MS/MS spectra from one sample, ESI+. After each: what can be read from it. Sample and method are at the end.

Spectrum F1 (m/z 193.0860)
105.0700 4 C8H9+
109.0650 3
119.0857 4 C9H11+
133.0650 12 C9H9O+
133.1013 4
147.1170 4
149.0963 3
161.0599 100 C10H9O2+
161.0962 7
165.1275 3
175.0755 2
175.1119 4
193.0864 3 C11H13O3+ (precursor)
-> Ion formula C11H13O3+; adduct and structure open. Retention 16.6 min.

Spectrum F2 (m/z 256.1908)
163.0758 3
164.1072 4
164.1154 3
196.0847 6
196.1051 3
200.0769 14
206.1543 26 C13H20NO+
221.1172 2
221.1542 2
224.1649 100 C13H22NO2+
238.1520 6
239.1283 3
239.1647 2
256.1914 6 C14H26NO3+ (precursor)
-> Ion formula C14H26NO3+; adduct and structure open. Retention 16.6 min.

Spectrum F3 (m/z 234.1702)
69.0700 3
81.0700 3
97.1014 2
111.1168 4
121.1014 21 C9H13+
131.0858 3
139.1119 41 C9H15O+
149.0964 9 C10H13O+
160.1201 2
167.1067 3
171.1380 5 C10H19O2+
174.0916 2
174.1000 2
185.1175 3
199.1329 3
203.1278 6 C10H19O4+
216.1105 3
217.1075 5
217.1437 100 C11H21O4+
217.9836 5
-> Ion formula C11H24NO4+; adduct and structure open. Retention 16.6 min.

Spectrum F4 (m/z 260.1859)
71.0493 9 C4H7O+
79.0543 4 C6H7+
99.0443 3
109.0650 7 C7H9O+
111.0445 2
115.0392 4
123.0808 4 C8H11O+
123.1171 5 C9H15+
125.0963 3
126.0997 6
127.0755 37 C7H11O2+
133.1015 2
147.1169 14 C11H15+
149.0965 6 C10H13O+
150.0996 2
151.0757 2
151.1121 2
154.0944 2
165.1276 60 C11H17O+
168.1104 4
169.1228 4
178.0948 2
183.1384 5 C11H19O2+
185.1175 5 C10H17O3+
193.1226 100 C12H17O2+
196.1045 7
200.1072 3
211.1331 59 C12H19O3+
214.1161 5
225.1487 40 C13H21O3+
228.1019 3
243.1597 6 C13H23O4+
-> Ion formula C13H26NO4+; adduct and structure open. Retention 16.6 min.

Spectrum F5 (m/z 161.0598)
79.0544 1
87.0442 1
91.0543 2 C7H7+
101.0599 3
105.0700 11 C8H9+
115.0543 1
115.0756 1
117.0699 2 C9H9+
119.0857 5
129.0549 3
133.0650 33 C9H9O+
133.1013 5
143.0858 3
161.0600 100 C10H9O2+ (precursor)
-> Ion formula C10H9O2+; adduct and structure open. Possibly an in-source product of F1. Retention 16.6 min.

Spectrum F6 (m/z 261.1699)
81.0700 2
91.0543 5 C7H7+
105.0700 3
107.0855 5 C8H11+
109.1013 5 C8H13+
119.0857 5 C9H11+
123.1169 2
125.0962 4
133.1013 70 C10H13+
135.1169 2
137.0963 3
143.0858 4
151.1119 39 C10H15O+
161.0962 32 C11H13O+
179.1068 100 C11H15O2+
183.1381 11 C11H19O2+
193.1225 3
197.1174 8 C11H17O3+
201.0913 5
211.1331 34 C12H19O3+
215.1280 8 C11H19O4+
229.1436 8 C12H21O4+
243.1594 5 C13H23O4+
-> Likely formula C13H24O5 ([M+H]+, ion C13H25O5+). Retention 16.6 min.

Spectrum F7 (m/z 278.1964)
91.0546 3
101.0599 2
105.0702 2
107.0859 2
109.1014 4
113.0597 7 C6H9O2+
119.0858 4
129.0549 3
129.0914 3
133.1014 50 C10H13+
135.1169 3
137.0965 4
141.0550 4
143.0859 3
151.1120 32 C10H15O+
153.1277 3
159.0655 6
161.0962 27 C11H13O+
173.0811 20
179.1069 100 C11H15O2+
183.1382 15 C11H19O2+
185.1541 4
193.1229 4 C12H17O2+
197.1174 15 C11H17O3+
200.1163 2
211.1332 66 C12H19O3+
215.1281 12 C11H19O4+
217.8421 5
218.1266 4
229.1438 24 C12H21O4+
243.1595 22 C13H23O4+
246.1130 6
246.1490 3
261.1485 2
261.1701 12 C13H25O5+
-> Likely formula C13H24O5 ([M+NH4]+, ion C13H28NO5+). Retention 16.7 min.

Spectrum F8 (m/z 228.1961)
55.0546 10 C4H7+
67.0544 17 C5H7+
69.0701 12 C5H9+
81.0700 26 C6H9+
83.0856 29 C6H11+
93.0700 9 C7H9+
95.0857 81 C7H11+
97.0648 7 C6H9O+
97.1013 25 C7H13+
105.0700 6 C8H9+
107.0857 11 C8H11+
109.1013 63 C8H13+
111.0805 11 C7H11O+
119.0857 14 C9H11+
121.1012 7 C9H13+
122.1046 7
123.1171 9 C9H15+
133.1013 24 C10H13+
135.1169 9 C10H15+
137.0963 13
147.1172 12 C11H15+
149.1328 13 C11H17+
150.0996 11
151.1119 10 C10H15O+
151.1482 15 C11H19+
154.0944 8
165.1641 6 C12H21+
168.1102 8
175.1484 100 C13H19+
178.0944 7
193.1590 58 C13H21O+
196.1051 11
210.1575 14
210.1855 6 C13H24NO+
211.1695 22 C13H23O2+
228.1960 32 C13H26NO2+ (precursor)
-> Ion formula C13H26NO2+; adduct and structure open. Class: Fatty Acyls. Retention 16.7 min.

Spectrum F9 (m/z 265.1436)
81.0701 6 C6H9+
119.0857 4 C9H11+
121.0649 4 C8H9O+
121.1014 4 C9H13+
125.0599 11 C7H9O2+
131.0857 4 C10H11+
133.1015 6 C10H13+
137.0600 4
139.0755 5 C8H11O2+
145.1014 8 C11H13+
149.0600 38 C9H9O2+
149.0963 5 C10H13O+
159.0809 7 C11H11O+
159.1172 10 C12H15+
161.0963 5 C11H13O+
163.0754 6 C10H11O2+
163.1121 5 C11H15O+
173.0964 7 C12H13O+
173.1327 5 C13H17+
177.0911 9 C11H13O2+
177.1278 4
187.0760 4 C12H11O2+
187.1120 18 C13H15O+
191.0706 4
191.1069 14 C12H15O2+
205.0865 11 C12H13O3+
205.1226 66 C13H17O2+
215.1070 16 C14H15O2+
219.1381 10 C14H19O2+
233.0817 11
233.1175 100 C14H17O3+
247.0966 4
247.1334 14 C15H19O3+
247.1694 7
251.1280 14 C14H19O4+
265.1438 67 C15H21O4+ (precursor)
-> Ion formula C15H21O4+; adduct and structure open. Retention 16.7 min.

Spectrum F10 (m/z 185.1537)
55.0546 21 C4H7+
57.0338 51 C3H5O+
57.0702 10 C4H9+
67.0544 11 C5H7+
69.0700 74 C5H9+
71.0492 11 C4H7O+
79.0543 12 C6H7+
81.0700 24 C6H9+
83.0492 9 C5H7O+
83.0856 45 C6H11+
85.0649 16 C5H9O+
93.0700 31 C7H9+
95.0856 40 C7H11+
97.0649 36 C6H9O+
97.1013 39 C7H13+
107.0856 63 C8H11+
109.0650 8
109.1013 31 C8H13+
111.0442 22
111.0806 35 C7H11O+
111.1169 22 C8H15+
121.1013 26 C9H13+
123.1171 8 C9H15+
125.0599 16
125.0963 53 C8H13O+
135.1170 83 C10H15+
139.1119 21 C9H15O+
149.0962 16
149.1326 24 C11H17+
153.0912 61
153.1276 100 C10H17O+
157.1013 15
167.1069 28
167.1432 31 C11H19O+
171.1017 11
185.1538 33 C11H21O2+ (precursor)
-> Likely formula C11H20O2 ([M+H]+, ion C11H21O2+). Retention 16.7 min.

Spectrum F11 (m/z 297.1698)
81.0700 10 C6H9+
109.0649 10 C7H9O+
125.0598 9 C7H9O2+
133.1012 10 C10H13+
135.0806 9 C9H11O+
145.1011 10 C11H13+
149.0600 29 C9H9O2+
159.0808 11 C11H11O+
159.1171 16 C12H15+
163.0757 10 C10H11O2+
163.1118 13 C11H15O+
173.0964 11
177.0913 17 C11H13O2+
187.0756 10
187.1121 23 C13H15O+
191.1068 24 C12H15O2+
201.1275 10 C14H17O+
205.0865 19
205.1226 56 C13H17O2+
215.1070 21 C14H15O2+
219.1019 25 C13H15O3+
219.1382 25 C14H19O2+
223.0969 10 C12H15O4+
233.1176 100 C14H17O3+
233.1535 9 C15H21O2+
237.1126 23 C13H17O4+
237.1278 11
237.1485 21 C14H21O3+
247.0970 11
247.1333 23 C15H19O3+
251.1284 22 C14H19O4+
261.1490 11 C16H21O3+
265.1082 19
265.1437 64 C15H21O4+
279.1596 19 C16H23O4+
297.1695 19 C16H25O5+ (precursor)
-> Likely formula C16H24O5 ([M+H]+, ion C16H25O5+). Retention 16.7 min.

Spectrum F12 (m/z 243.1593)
95.0856 14 C7H11+
105.0699 12 C8H9+
107.0856 14 C8H11+
109.0649 13 C7H9O+
109.1013 12 C8H13+
113.0599 9 C6H9O2+
123.0806 21 C8H11O+
123.1169 12 C9H15+
127.0755 21 C7H11O2+
133.1013 36 C10H13+
147.1170 36 C11H15+
151.0756 17
151.1119 26 C10H15O+
161.0962 19 C11H13O+
165.0912 10 C10H13O2+
165.1276 53 C11H17O+
169.0861 16 C9H13O3+
175.1120 14 C12H15O+
179.0707 10
179.1068 38 C11H15O2+
183.0442 26
183.1017 17 C10H15O3+
183.1164 10
183.1378 12 C11H19O2+
185.1177 9 C10H17O3+
193.1225 100 C12H17O2+
197.1176 10 C11H17O3+
197.1325 9
201.1274 10
207.1385 9 C13H19O2+
211.0970 11
211.1331 46 C12H19O3+
215.1075 10
225.0547 9
225.1488 24 C13H21O3+
243.1597 13 C13H23O4+ (precursor)
-> Ion formula C13H23O4+; adduct and structure open. Retention 16.7 min.

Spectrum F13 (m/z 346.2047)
61.0109 5 C2H5S+
69.0700 2
110.0601 18 C6H8NO+
128.0707 15 C6H10NO2+
129.0547 3
135.1169 4 C10H15+
158.0636 25 C7H12NOS+
159.0475 6 C7H11O2S+
176.0742 100 C7H14NO2S+
194.0848 73 C7H16NO3S+
261.1485 2
280.1910 4
297.1331 2
298.2016 43 C16H28NO4+
328.1942 24 C17H30NO3S+
346.2048 87 C17H32NO4S+ (precursor)
-> Tentative composition C17H32NO4S+. Retention 16.7 min.

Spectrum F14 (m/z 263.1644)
119.0858 12 C9H11+
121.0651 8 C8H9O+
121.1013 63 C9H13+
123.0806 30 C8H11O+
125.0599 9 C7H9O2+
133.1012 12 C10H13+
143.0857 9 C11H11+
145.1014 14 C11H13+
147.0804 10 C10H11O+
147.1170 20 C11H15+
149.0964 8 C10H13O+
157.1015 19 C12H13+
159.1171 26 C12H15+
161.0962 14 C11H13O+
163.0754 13 C10H11O2+
165.0912 9 C10H13O2+
171.1170 10 C13H15+
175.0757 10 C11H11O2+
175.1120 20 C12H15O+
185.0965 17 C13H13O+
185.1329 15 C14H17+
189.0911 17 C12H13O2+
189.1276 8 C13H17O+
199.1484 10 C15H19+
201.1641 37 C15H21+
203.0708 17
203.1070 74 C13H15O2+
203.1434 16 C14H19O+
217.1225 22 C14H17O2+
217.1591 20 C15H21O+
227.1070 10
227.1433 15 C16H19O+
231.1021 18
245.1175 36
245.1539 38 C16H21O2+
263.1644 100 C16H23O3+ (precursor)
-> Ion formula C16H23O3+; adduct and structure open. Retention 16.7 min.

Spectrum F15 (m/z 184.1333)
79.0543 13 C6H7+
81.0700 2
82.0652 4
83.0857 2
107.0857 14 C8H11+
124.1123 99 C8H14N+
152.1071 11 C9H14NO+
170.1177 100 C9H16NO2+
-> Ion formula C10H18NO2+; adduct and structure open. Retention 16.8 min.

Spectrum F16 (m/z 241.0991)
107.0857 4 C8H11+
109.0649 7 C7H9O+
109.1012 3 C8H13+
119.0857 3 C9H11+
121.0649 3 C8H9O+
121.1012 11 C9H13+
123.0805 10 C8H11O+
123.1168 3 C9H15+
133.1011 3 C10H13+
135.0805 6 C9H11O+
135.1169 25 C10H15+
137.0962 4 C9H13O+
141.0910 2 C8H13O2+
145.1013 4 C11H13+
149.0963 6 C10H13O+
149.1327 2 C11H17+
159.1170 7 C12H15+
161.1326 5 C12H17+
163.1118 14 C11H15O+
177.1275 5 C12H17O+
181.0861 3
181.1225 4 C11H17O2+
183.1018 14
187.1119 8 C13H15O+
191.1069 7 C12H15O2+
191.1431 2
195.0938 2 C12H16Cl+
195.1383 2
199.0885 4 C11H16ClO+
205.1226 11 C13H17O2+
209.1176 4
209.1538 3
223.0884 10 C13H16ClO+
223.1333 3
225.0430 3
241.0991 100 C13H18ClO2+ (precursor)
-> Ion formula C13H18ClO2+; adduct and structure open. Retention 16.9 min.

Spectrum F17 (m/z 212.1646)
55.0546 2
67.0544 4 C5H7+
69.0700 7 C5H9+
81.0700 8 C6H9+
83.0856 13 C6H11+
93.0700 7 C7H9+
95.0857 6 C7H11+
97.0650 5 C6H9O+
97.1011 2
100.0757 4 C5H10NO+
107.0856 7 C8H11+
109.0649 2
109.1013 4 C8H13+
110.0964 2 C7H12N+
111.0806 6 C7H11O+
114.0914 4 C6H12NO+
121.1012 5 C9H13+
123.1169 2
125.1325 2 C9H17+
128.1071 2
133.1013 2
134.1046 4
135.1169 2
138.0992 2
149.1327 36 C11H17+
151.1119 2
152.1153 8
159.1170 6 C12H15+
166.1592 57 C11H20N+
167.1432 15 C11H19O+
177.1276 4 C12H17O+
180.1101 6
184.1698 15 C11H22NO+
194.1537 3 C12H20NO+
195.1380 3 C12H19O2+
212.1647 100 C12H22NO2+ (precursor)
-> Ion formula C12H22NO2+; adduct and structure open. Retention 16.9 min.

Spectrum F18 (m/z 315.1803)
93.0701 6 C7H9+
111.0442 52 C6H7O2+
121.0648 6 C8H9O+
123.0806 25 C8H11O+
133.1014 6 C10H13+
135.0805 11 C9H11O+
137.0599 5 C8H9O2+
143.0856 5 C11H11+
145.1015 8 C11H13+
153.0912 8 C9H13O2+
159.1174 9 C12H15+
163.0755 6 C10H11O2+
163.1118 5 C11H15O+
167.1064 6 C10H15O2+
169.1016 13 C13H13+
173.0961 7 C12H13O+
177.0910 5
177.1276 5 C12H17O+
187.1118 26 C13H15O+
191.1065 8
205.1226 41 C13H17O2+
215.1072 29 C14H15O2+
219.1384 5 C14H19O2+
223.1332 35 C13H19O3+
233.1175 49 C14H17O3+
237.1276 7
237.1485 7 C14H21O3+
241.1223 8
251.1282 100 C14H19O4+
255.1016 7
255.1372 12
265.1439 20 C15H21O4+
269.1538 9
283.1332 6
297.1483 9
297.1689 6
-> Ion formula C16H27O6+; adduct and structure open. Retention 16.9 min.

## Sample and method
Listed for the study as a whole: Synechococcus, environmental samples
Mass spectrometer: Q Exactive HF
Preparation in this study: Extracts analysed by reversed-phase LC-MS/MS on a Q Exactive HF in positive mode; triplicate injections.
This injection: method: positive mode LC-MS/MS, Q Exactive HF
Data set: DOM Interlab-LCMS 2021 - Lab24
